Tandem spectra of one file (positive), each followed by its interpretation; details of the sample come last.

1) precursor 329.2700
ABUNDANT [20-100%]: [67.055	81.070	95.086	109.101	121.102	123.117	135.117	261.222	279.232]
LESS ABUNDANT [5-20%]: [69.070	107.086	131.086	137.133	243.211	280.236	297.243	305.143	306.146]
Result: Ion C19H37O4+, likely [M+H]+ of C19H36O4; structure open. Retention time: 302 s.
Peak formulas, by exact mass: 67.055 C5H7+; 69.070 C5H9+; 81.070 C6H9+; 95.086 C7H11+; 107.086 C8H11+; 109.101 C8H13+; 121.102 C9H13+; 123.117 C9H15+; 131.086 C10H11+; 135.117 C10H15+; 137.133 C10H17+; 243.211 C18H27+ loss of CH10O4; 261.222 C18H29O+ loss of CH8O3; 279.232 C18H31O2+ loss of CH6O2; 297.243 C18H33O3+ loss of CH4O

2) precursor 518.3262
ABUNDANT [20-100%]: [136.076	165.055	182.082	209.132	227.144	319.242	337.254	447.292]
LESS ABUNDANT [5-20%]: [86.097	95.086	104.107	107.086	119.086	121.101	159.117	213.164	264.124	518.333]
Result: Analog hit: Tyr-HDCA | CC(CCC(=O)NC(Cc1ccc(O)cc1)C(=O)O)C1CCC2C3CC(O)C4CC(O)CCC4(C)C3CCC12C | [M+H-2H2O]+ | delta -2.0157 | -H2. (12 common, 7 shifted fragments) That gives C33H44NO4+. Treat the relationship as a lead only. Retention time: 284 s.
Peak formulas, by exact mass: 95.086 C7H11+; 107.086 C8H11+; 119.086 C9H11+; 121.101 C9H13+; 136.076 C8H10NO+; 159.117 C12H15+; 165.055 C9H9O3+; 182.082 C9H12NO3+; 209.132 C16H17+; 213.164 C16H21+; 227.144 C16H19O+; 264.124 C14H18NO4+; 319.242 C24H31+; 337.254 C24H33O+; 518.333 C33H44NO4+ precursor

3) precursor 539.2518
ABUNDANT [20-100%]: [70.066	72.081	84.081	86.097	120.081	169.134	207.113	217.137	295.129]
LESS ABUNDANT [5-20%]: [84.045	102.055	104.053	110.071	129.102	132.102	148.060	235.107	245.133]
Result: Ion C25H39N4O7S+, likely [M+H]+ of C25H38N4O7S; structure open. Class: Polypeptides. Retention time: 178 s.
Peak formulas, by exact mass: 70.066 C4H8N+; 72.081 C4H10N+; 84.045 C4H6NO+; 84.081 C5H10N+; 86.097 C5H12N+; 102.055 C4H8NO2+; 104.053 C4H10NS+; 110.071 C5H8N3+; 120.081 C8H10N+; 132.102 C6H14NO2+; 148.060 C5H10NO4+; 169.134 C9H17N2O+; 207.113 C11H15N2O2+; 217.137 C10H21N2OS+; 235.107 C12H15N2O3+; 295.129 C14H19N2O5+
Ranked candidates for C25H38N4O7S [M+H]+: CCC(C)C(N)C(=O)NC(CCSC)C(=O)NC(Cc1ccccc1)C(=O)NC(CCC(=O)O)C(=O)O (in silico): 0.10; CSCCC(NC(=O)C(N)CC(C)C)C(=O)NC(Cc1ccccc1)C(=O)NC(CCC(=O)O)C(=O)O (in silico): 0.07; other: 0.83

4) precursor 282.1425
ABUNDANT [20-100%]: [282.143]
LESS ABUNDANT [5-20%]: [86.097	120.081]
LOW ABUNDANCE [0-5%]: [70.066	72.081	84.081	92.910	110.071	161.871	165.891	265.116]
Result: Ion C11H21N3NaO4+, likely [M+Na]+ of C11H21N3O4; structure open. Class: Carboxylic acids and derivatives. Another ion of the same compound would help confirm this. Retention time: 91 s.
Peak formulas, by exact mass: 70.066 C4H8N+; 72.081 C4H10N+; 84.081 C5H10N+; 86.097 C5H12N+; 120.081 C8H10N+; 265.116 C11H18N2NaO4+ loss of NH3; 282.143 C11H21N3NaO4+ precursor

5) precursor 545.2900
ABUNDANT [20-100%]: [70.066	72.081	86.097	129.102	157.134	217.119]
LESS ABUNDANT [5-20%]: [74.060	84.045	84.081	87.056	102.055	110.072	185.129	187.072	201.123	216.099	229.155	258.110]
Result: Ion C23H41N6O9+, likely [M+H]+ of C23H40N6O9; structure open. Class: Polypeptides. Retention time: 113 s.
Peak formulas, by exact mass: 70.066 C4H8N+; 72.081 C4H10N+; 74.060 C3H8NO+; 84.045 C4H6NO+; 84.081 C5H10N+; 86.097 C5H12N+; 87.056 C3H7N2O+; 102.055 C4H8NO2+; 110.072 C5H8N3+; 157.134 C8H17N2O+; 185.129 C9H17N2O2+; 201.123 C9H17N2O3+; 216.099 C8H14N3O4+; 217.119 C9H17N2O4+; 229.155 C11H21N2O3+

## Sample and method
Source: Mus musculus
Mass spectrometer: Q Exactive
Study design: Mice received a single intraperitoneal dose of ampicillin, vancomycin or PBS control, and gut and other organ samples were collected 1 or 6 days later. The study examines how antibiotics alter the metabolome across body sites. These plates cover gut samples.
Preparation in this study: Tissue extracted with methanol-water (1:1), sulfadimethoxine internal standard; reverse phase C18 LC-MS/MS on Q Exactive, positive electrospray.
Extract: methanol-water (1:1)
Method: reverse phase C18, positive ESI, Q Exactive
Title: ABX 3D Mouse Plates 1-16
